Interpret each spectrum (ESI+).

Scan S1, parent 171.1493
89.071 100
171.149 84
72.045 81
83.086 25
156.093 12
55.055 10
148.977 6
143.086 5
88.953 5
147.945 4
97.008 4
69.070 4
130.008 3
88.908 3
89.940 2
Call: C9H19N2O+; most likely C9H18N2O as [M+H]+. No structure assigned. Estimated probability 0.92. RT 507 s.
Peak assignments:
  55.055 = C4H7+
  72.045 = C3H6NO+ (C6H13N lost)
  83.086 = C6H11+ (C3H8N2O lost)
  89.071 = C3H9N2O+ (C6H10 lost)
  171.149 = C9H19N2O+ (precursor)
Chance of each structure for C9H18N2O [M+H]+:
  3-Cyclohexyl-1,1-dimethylurea, CN(C)C(=O)NC1CCCCC1 0.50
  something else 0.50

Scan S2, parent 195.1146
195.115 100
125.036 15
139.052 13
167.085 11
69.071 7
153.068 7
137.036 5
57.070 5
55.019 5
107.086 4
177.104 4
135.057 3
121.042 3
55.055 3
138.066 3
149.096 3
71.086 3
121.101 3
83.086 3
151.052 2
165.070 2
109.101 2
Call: C8H20O3P+; most likely C8H19O3P as [M+H]+. No structure assigned. Likely class: Organic phosphonic acids and derivatives. Estimated probability 0.97. RT 510 s.
Peak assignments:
  55.055 = C4H7+
  57.070 = C4H9+
  69.071 = C5H9+
  71.086 = C5H11+
  83.086 = C6H11+
  107.086 = C8H11+ (H9O3P lost)
  109.101 = C8H13+ (H7O3P lost)
  125.036 = C3H10O3P+ (C5H10 lost)
  137.036 = C4H10O3P+ (C4H10 lost)
  139.052 = C4H12O3P+ (C4H8 lost)
  151.052 = C5H12O3P+ (C3H8 lost)
  153.068 = C5H14O3P+ (C3H6 lost)
  195.115 = C8H20O3P+ (precursor)
Chance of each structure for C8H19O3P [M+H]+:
  Octylphosphonic acid, CCCCCCCCP(=O)(O)O 0.27
  something else 0.73

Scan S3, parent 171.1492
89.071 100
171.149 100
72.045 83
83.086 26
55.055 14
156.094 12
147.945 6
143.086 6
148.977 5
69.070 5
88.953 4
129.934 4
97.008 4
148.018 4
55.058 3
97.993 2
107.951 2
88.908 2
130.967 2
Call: C9H19N2O+; most likely C9H18N2O as [M+H]+. No structure assigned. Estimated probability 0.92. RT 512 s.
Peak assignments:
  55.055 = C4H7+
  69.070 = C5H9+
  72.045 = C3H6NO+ (C6H13N lost)
  83.086 = C6H11+ (C3H8N2O lost)
  89.071 = C3H9N2O+ (C6H10 lost)
  171.149 = C9H19N2O+ (precursor)
Chance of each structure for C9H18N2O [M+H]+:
  3-Cyclohexyl-1,1-dimethylurea, CN(C)C(=O)NC1CCCCC1 0.50
  something else 0.50

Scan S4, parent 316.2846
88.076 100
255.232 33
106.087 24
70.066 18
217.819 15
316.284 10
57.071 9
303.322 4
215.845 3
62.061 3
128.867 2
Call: C18H38NO3+; most likely C18H37NO3 as [M+H]+. No structure assigned. Estimated probability 0.95. RT 513 s.
Peak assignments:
  57.071 = C4H9+
  70.066 = C4H8N+
  88.076 = C4H10NO+
  106.087 = C4H12NO2+
  255.232 = C16H31O2+ (C2H7NO lost)
  316.284 = C18H38NO3+ (precursor)
Chance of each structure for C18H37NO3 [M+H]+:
  N,N-bis(2-hydroxyethyl)tetradecanamide, CCCCCCCCCCCCCC(=O)N(CCO)CCO 0.57
  something else 0.43

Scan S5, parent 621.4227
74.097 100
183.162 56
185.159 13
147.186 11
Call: Unknown. RT 515 s.

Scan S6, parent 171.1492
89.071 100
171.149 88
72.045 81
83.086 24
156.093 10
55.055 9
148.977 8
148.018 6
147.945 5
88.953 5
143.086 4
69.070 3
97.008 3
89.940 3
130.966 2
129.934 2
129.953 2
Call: C9H19N2O+; most likely C9H18N2O as [M+H]+. No structure assigned. Estimated probability 0.92. RT 517 s.
Peak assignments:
  55.055 = C4H7+
  72.045 = C3H6NO+ (C6H13N lost)
  83.086 = C6H11+ (C3H8N2O lost)
  89.071 = C3H9N2O+ (C6H10 lost)
  171.149 = C9H19N2O+ (precursor)
Chance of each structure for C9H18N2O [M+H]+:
  3-Cyclohexyl-1,1-dimethylurea, CN(C)C(=O)NC1CCCCC1 0.50
  something else 0.50

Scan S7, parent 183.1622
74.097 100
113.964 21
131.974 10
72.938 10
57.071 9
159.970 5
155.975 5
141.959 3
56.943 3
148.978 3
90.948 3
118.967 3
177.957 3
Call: No confident match or formula. RT 519 s.

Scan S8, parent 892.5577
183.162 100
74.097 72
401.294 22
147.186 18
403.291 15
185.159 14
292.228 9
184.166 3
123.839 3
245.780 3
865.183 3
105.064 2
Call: Not annotated. RT 521 s.

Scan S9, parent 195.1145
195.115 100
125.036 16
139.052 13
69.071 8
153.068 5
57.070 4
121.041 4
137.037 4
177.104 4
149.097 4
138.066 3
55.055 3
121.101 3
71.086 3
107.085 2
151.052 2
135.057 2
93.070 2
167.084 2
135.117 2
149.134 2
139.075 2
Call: Ion formula C8H20O3P+; adduct and structure open. Likely class: Organic phosphonic acids and derivatives. Possibly formed in the source. Estimated probability 0.98. RT 524 s.
Peak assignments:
  55.055 = C4H7+
  57.070 = C4H9+
  69.071 = C5H9+
  71.086 = C5H11+
  93.070 = C7H9+
  107.085 = C8H11+ (H9O3P lost)
  125.036 = C3H10O3P+ (C5H10 lost)
  137.037 = C4H10O3P+ (C4H10 lost)
  139.052 = C4H12O3P+ (C4H8 lost)
  151.052 = C5H12O3P+ (C3H8 lost)
  153.068 = C5H14O3P+ (C3H6 lost)
  167.084 = C6H16O3P+ (C2H4 lost)
  195.115 = C8H20O3P+ (precursor)

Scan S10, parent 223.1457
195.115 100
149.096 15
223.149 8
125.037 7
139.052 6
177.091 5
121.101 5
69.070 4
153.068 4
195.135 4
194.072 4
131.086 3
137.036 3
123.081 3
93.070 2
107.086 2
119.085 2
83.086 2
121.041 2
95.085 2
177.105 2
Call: C10H24O3P+; most likely C10H23O3P as [M+H]+. No structure assigned. Estimated probability 0.97. RT 529 s.
Peak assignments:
  69.070 = C5H9+
  121.101 = C9H13+
  125.037 = C3H10O3P+ (C7H14 lost)
  139.052 = C4H12O3P+ (C6H12 lost)
  153.068 = C5H14O3P+ (C5H10 lost)
  195.115 = C8H20O3P+ (C2H4 lost)
Chance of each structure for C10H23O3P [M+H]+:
  ethoxy(octyl)phosphinic acid, CCCCCCCCP(=O)(O)OCC 0.34
  something else 0.66

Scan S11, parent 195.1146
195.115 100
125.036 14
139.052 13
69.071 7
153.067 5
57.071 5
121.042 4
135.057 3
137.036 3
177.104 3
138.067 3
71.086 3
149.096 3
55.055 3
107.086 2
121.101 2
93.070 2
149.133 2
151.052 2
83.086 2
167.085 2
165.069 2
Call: Ion formula C8H20O3P+; adduct and structure open. Possibly formed in the source. Estimated probability 0.98. RT 529 s.
Peak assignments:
  55.055 = C4H7+
  57.071 = C4H9+
  69.071 = C5H9+
  71.086 = C5H11+
  83.086 = C6H11+
  93.070 = C7H9+
  107.086 = C8H11+ (H9O3P lost)
  125.036 = C3H10O3P+ (C5H10 lost)
  137.036 = C4H10O3P+ (C4H10 lost)
  139.052 = C4H12O3P+ (C4H8 lost)
  151.052 = C5H12O3P+ (C3H8 lost)
  153.067 = C5H14O3P+ (C3H6 lost)
  165.069 = C6H14O3P+ (C2H6 lost)
  195.115 = C8H20O3P+ (precursor)

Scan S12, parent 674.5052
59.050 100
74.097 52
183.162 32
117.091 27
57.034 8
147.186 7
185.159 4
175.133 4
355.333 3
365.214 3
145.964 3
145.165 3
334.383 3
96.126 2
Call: Ion formula C33H72NO12+; adduct and structure open. Likely class: Organooxygen compounds. Estimated probability 0.97. RT 530 s.
Peak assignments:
  57.034 = C3H5O+
  59.050 = C3H7O+
  117.091 = C6H13O2+

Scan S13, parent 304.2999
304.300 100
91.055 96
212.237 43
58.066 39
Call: Benzododecinium, CCCCCCCCCCCC[N+](C)(C)Cc1ccccc1 or a close isomer (C21H38N, [M]+). Likely class: Benzene and substituted derivatives. Estimated probability 0.97. RT 532 s.
Peak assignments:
  58.066 = C3H8N+
  91.055 = C7H7+
  212.237 = C14H30N+ (C7H8 lost)
  304.300 = C21H38N+ (precursor)
Chance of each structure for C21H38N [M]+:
  Benzododecinium, CCCCCCCCCCCC[N+](C)(C)Cc1ccccc1 0.97
  something else 0.03

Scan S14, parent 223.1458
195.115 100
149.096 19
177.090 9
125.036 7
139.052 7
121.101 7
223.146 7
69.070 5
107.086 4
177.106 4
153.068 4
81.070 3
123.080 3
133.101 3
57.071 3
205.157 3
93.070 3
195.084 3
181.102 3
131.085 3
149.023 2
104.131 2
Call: C10H24O3P+; most likely C10H23O3P as [M+H]+. No structure assigned. Estimated probability 0.98. RT 536 s.
Peak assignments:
  69.070 = C5H9+
  121.101 = C9H13+
  125.036 = C3H10O3P+ (C7H14 lost)
  139.052 = C4H12O3P+ (C6H12 lost)
  195.115 = C8H20O3P+ (C2H4 lost)
  223.146 = C10H24O3P+ (precursor)
Chance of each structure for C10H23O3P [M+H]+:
  ethoxy(octyl)phosphinic acid, CCCCCCCCP(=O)(O)OCC 0.34
  something else 0.66

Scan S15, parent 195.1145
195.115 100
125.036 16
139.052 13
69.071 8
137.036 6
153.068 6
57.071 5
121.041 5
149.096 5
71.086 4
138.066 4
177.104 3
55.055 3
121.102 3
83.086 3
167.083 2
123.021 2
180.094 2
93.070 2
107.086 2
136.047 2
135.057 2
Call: C8H20O3P+; most likely C8H19O3P as [M+H]+. No structure assigned. Estimated probability 0.97. RT 540 s.
Peak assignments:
  55.055 = C4H7+
  57.071 = C4H9+
  69.071 = C5H9+
  71.086 = C5H11+
  83.086 = C6H11+
  93.070 = C7H9+
  107.086 = C8H11+ (H9O3P lost)
  123.021 = C3H8O3P+ (C5H12 lost)
  125.036 = C3H10O3P+ (C5H10 lost)
  137.036 = C4H10O3P+ (C4H10 lost)
  139.052 = C4H12O3P+ (C4H8 lost)
  153.068 = C5H14O3P+ (C3H6 lost)
  167.083 = C6H16O3P+ (C2H4 lost)
  195.115 = C8H20O3P+ (precursor)
Chance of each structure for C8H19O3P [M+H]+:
  Octylphosphonic acid, CCCCCCCCP(=O)(O)O 0.27
  something else 0.73

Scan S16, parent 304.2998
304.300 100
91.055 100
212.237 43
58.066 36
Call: Benzododecinium, CCCCCCCCCCCC[N+](C)(C)Cc1ccccc1 or a close isomer (C21H38N, [M]+). Estimated probability 0.97. RT 543 s.
Peak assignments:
  58.066 = C3H8N+
  91.055 = C7H7+
  212.237 = C14H30N+ (C7H8 lost)
  304.300 = C21H38N+ (precursor)
Chance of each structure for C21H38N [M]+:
  Benzododecinium, CCCCCCCCCCCC[N+](C)(C)Cc1ccccc1 0.97
  something else 0.03

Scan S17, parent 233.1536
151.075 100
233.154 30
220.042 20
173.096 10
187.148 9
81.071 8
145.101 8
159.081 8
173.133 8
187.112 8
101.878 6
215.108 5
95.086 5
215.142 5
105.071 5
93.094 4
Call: Ion formula C15H21O2+; adduct and structure open. Estimated probability 1.00. RT 547 s.
Peak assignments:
  81.071 = C6H9+
  95.086 = C7H11+
  105.071 = C8H9+
  145.101 = C11H13+ (C4H8O2 lost)
  151.075 = C9H11O2+ (C6H10 lost)
  159.081 = C11H11O+ (C4H10O lost)
  173.096 = C12H13O+ (C3H8O lost)
  173.133 = C13H17+ (C2H4O2 lost)
  187.112 = C13H15O+ (C2H6O lost)
  187.148 = C14H19+ (CH2O2 lost)
  233.154 = C15H21O2+ (precursor)
Chance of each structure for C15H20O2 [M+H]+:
  Helenine, C=C1C(=O)OC2CC3(C)CCCC(C)C3=CC12 0.28
  something else 0.72

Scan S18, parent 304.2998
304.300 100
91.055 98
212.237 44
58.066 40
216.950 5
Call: Benzododecinium, CCCCCCCCCCCC[N+](C)(C)Cc1ccccc1 or a close isomer (C21H38N, [M]+). Estimated probability 0.97. RT 548 s.
Peak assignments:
  58.066 = C3H8N+
  91.055 = C7H7+
  212.237 = C14H30N+ (C7H8 lost)
  304.300 = C21H38N+ (precursor)
Chance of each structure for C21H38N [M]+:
  Benzododecinium, CCCCCCCCCCCC[N+](C)(C)Cc1ccccc1 0.97
  something else 0.03

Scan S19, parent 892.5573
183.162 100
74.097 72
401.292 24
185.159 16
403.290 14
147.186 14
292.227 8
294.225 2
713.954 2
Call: Unknown. RT 549 s.

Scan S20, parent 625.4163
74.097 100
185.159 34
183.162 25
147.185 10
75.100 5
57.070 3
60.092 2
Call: Unassigned. RT 552 s.

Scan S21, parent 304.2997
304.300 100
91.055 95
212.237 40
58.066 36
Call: Benzododecinium, CCCCCCCCCCCC[N+](C)(C)Cc1ccccc1 or a close isomer (C21H38N, [M]+). Estimated probability 0.97. RT 554 s.
Peak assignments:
  58.066 = C3H8N+
  91.055 = C7H7+
  212.237 = C14H30N+ (C7H8 lost)
  304.300 = C21H38N+ (precursor)
Chance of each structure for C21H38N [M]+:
  Benzododecinium, CCCCCCCCCCCC[N+](C)(C)Cc1ccccc1 0.97
  something else 0.03

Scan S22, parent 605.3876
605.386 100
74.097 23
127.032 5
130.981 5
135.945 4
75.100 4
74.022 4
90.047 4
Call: No confident match or formula. RT 555 s.

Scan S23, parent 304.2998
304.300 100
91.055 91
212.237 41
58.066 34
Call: Benzododecinium, CCCCCCCCCCCC[N+](C)(C)Cc1ccccc1 or a close isomer (C21H38N, [M]+). Estimated probability 0.97. RT 559 s.
Peak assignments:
  58.066 = C3H8N+
  91.055 = C7H7+
  212.237 = C14H30N+ (C7H8 lost)
  304.300 = C21H38N+ (precursor)
Chance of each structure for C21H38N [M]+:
  Benzododecinium, CCCCCCCCCCCC[N+](C)(C)Cc1ccccc1 0.97
  something else 0.03

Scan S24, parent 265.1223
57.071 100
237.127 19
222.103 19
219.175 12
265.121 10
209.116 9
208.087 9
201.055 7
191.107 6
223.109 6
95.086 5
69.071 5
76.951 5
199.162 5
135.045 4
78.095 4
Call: Ion formula C18H17O2+; adduct and structure open. Another ion of the same compound would help confirm this. Estimated probability 0.96. RT 559 s.
Peak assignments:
  57.071 = C4H9+
  69.071 = C5H9+
  95.086 = C7H11+
  135.045 = C8H7O2+
  265.121 = C18H17O2+ (precursor)

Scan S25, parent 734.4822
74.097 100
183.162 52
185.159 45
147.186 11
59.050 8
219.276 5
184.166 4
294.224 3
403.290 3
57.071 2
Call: No confident match or formula. RT 561 s.

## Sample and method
Source given for the study: environmental samples
Mass spectrometer: Q Exactive
Run details: method: LC-MS/MS positive mode, Q Exactive; material: seawater dissolved organic matter (PPL extract); setting: CTD cast seawater
Data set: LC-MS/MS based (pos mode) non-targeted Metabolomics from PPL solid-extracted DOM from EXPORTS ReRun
